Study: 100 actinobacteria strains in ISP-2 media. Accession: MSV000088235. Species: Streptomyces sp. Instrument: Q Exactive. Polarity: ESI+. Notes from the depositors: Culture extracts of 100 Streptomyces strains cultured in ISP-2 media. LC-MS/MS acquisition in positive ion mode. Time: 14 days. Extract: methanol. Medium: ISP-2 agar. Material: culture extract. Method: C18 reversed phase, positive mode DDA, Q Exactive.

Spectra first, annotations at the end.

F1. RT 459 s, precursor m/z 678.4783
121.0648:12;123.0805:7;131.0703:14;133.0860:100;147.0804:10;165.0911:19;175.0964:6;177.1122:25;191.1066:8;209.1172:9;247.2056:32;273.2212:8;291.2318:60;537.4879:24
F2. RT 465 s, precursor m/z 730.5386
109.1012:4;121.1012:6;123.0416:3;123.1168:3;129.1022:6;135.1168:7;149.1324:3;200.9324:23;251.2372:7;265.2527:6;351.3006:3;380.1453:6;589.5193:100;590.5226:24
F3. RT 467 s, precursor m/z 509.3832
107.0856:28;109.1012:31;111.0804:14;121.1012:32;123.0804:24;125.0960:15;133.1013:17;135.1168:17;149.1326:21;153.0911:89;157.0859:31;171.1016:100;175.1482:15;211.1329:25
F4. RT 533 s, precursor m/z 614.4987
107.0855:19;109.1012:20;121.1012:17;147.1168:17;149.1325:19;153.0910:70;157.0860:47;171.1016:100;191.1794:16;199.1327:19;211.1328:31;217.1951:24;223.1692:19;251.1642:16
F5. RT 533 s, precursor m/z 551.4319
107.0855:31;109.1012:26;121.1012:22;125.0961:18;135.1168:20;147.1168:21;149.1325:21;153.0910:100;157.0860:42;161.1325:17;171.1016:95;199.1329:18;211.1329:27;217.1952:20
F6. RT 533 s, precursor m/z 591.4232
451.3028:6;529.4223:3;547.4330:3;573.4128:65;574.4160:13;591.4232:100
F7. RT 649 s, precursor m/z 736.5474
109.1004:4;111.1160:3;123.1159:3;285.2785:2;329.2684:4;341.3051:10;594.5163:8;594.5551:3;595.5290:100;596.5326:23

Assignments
F1 (678.4783): Ion formula C35H68NO11+; adduct and structure open. Likely class: Phenol ethers.
Annotated peaks: m/z 121.0648 C8H9O+ | m/z 123.0805 C8H11O+ | m/z 131.0703 C6H11O3+ | m/z 133.0860 C6H13O3+ | m/z 147.0804 C10H11O+ | m/z 165.0911 C10H13O2+ | m/z 175.0964 C8H15O4+ | m/z 177.1122 C8H17O4+ | m/z 191.1066 C12H15O2+ | m/z 209.1172 C12H17O3+ | m/z 247.2056 C17H27O+ | m/z 273.2212 C19H29O+ | m/z 291.2318 C19H31O2+ | m/z 537.4879 C34H65O4+
F2 (730.5386): Lipid: PE 35:2 (C40H76NO8P, [M+H]+). Only the total of carbons and double bonds is known.
Annotated peaks: m/z 121.1012 C9H13+ | m/z 135.1168 C10H15+ | m/z 251.2372 C17H31O+ | m/z 265.2527 C18H33O+ | m/z 589.5193 C38H69O4+
F3 (509.3832): Ion formula C30H53O6+; adduct and structure open.
Annotated peaks: m/z 107.0856 C8H11+ | m/z 109.1012 C8H13+ | m/z 111.0804 C7H11O+ | m/z 121.1012 C9H13+ | m/z 123.0804 C8H11O+ | m/z 125.0960 C8H13O+ | m/z 133.1013 C10H13+ | m/z 135.1168 C10H15+ | m/z 149.1326 C11H17+ | m/z 153.0911 C9H13O2+ | m/z 157.0859 C8H13O3+ | m/z 171.1016 C9H15O3+ | m/z 175.1482 C13H19+ | m/z 211.1329 C12H19O3+
F4 (614.4987): Likely formula C35H64O7 ([M+NH4]+, ion C35H68NO7+).
Annotated peaks: m/z 107.0855 C8H11+ | m/z 109.1012 C8H13+ | m/z 121.1012 C9H13+ | m/z 147.1168 C11H15+ | m/z 149.1325 C11H17+ | m/z 153.0910 C9H13O2+ | m/z 157.0860 C8H13O3+ | m/z 171.1016 C9H15O3+ | m/z 191.1794 C14H23+ | m/z 199.1327 C11H19O3+ | m/z 211.1328 C12H19O3+ | m/z 217.1951 C16H25+ | m/z 223.1692 C14H23O2+ | m/z 251.1642 C15H23O3+
F5 (551.4319): Ion formula C33H59O6+; adduct and structure open.
Annotated peaks: m/z 107.0855 C8H11+ | m/z 109.1012 C8H13+ | m/z 121.1012 C9H13+ | m/z 125.0961 C8H13O+ | m/z 135.1168 C10H15+ | m/z 147.1168 C11H15+ | m/z 149.1325 C11H17+ | m/z 153.0910 C9H13O2+ | m/z 157.0860 C8H13O3+ | m/z 161.1325 C12H17+ | m/z 171.1016 C9H15O3+ | m/z 199.1329 C11H19O3+ | m/z 211.1329 C12H19O3+ | m/z 217.1952 C16H25+
F6 (591.4232): Likely formula C33H60O7 ([M+Na]+, ion C33H60NaO7+).
Annotated peaks: m/z 529.4223 C32H58NaO4+ (CH2O3 lost) | m/z 547.4330 C32H60NaO5+ (CO2 lost) | m/z 573.4128 C33H58NaO6+ (H2O lost) | m/z 591.4232 C33H60NaO7+ precursor
Possible structures for C33H60O7 [M+Na]+ (probability): CCCC(C)C=C(C)C(O)C(C)C=CCCC(O)C(C)C(O)C(C)C(O)C(C)C1OC(C(C)C(=O)O)CCC1C, p=0.48 | CCCCCCCCCCCCC(O)C1CCC(C(O)CCC(O)CCCCCC2CC(CC(C)=O)C(=O)O2)O1, p=0.11 | CCCC(O)C=C(C)C(C)C(C)C=CCCC(O)C(C)C(O)C(C)C(O)C(C)C1OC(C(C)C(=O)O)CCC1C, p=0.06 | CCCCC=C(C)C(O)C(C)C=C(C)CCC(O)C(C)C(O)C(C)C(O)C(C)C1OC(C(C)C(=O)O)CCC1C, p=0.04 | CCCCCCCCCCCCC(O)C1CCC(C(O)CCC(O)CCCCCC(O)CC2=CC(C)OC2=O)O1, p=0.03 | none of these, p=0.28
F7 (736.5474): Ion formula C39H79NO9P+; adduct and structure open.
Annotated peaks: m/z 329.2684 C19H37O4+ | m/z 341.3051 C21H41O3+ | m/z 595.5290 C37H71O5+
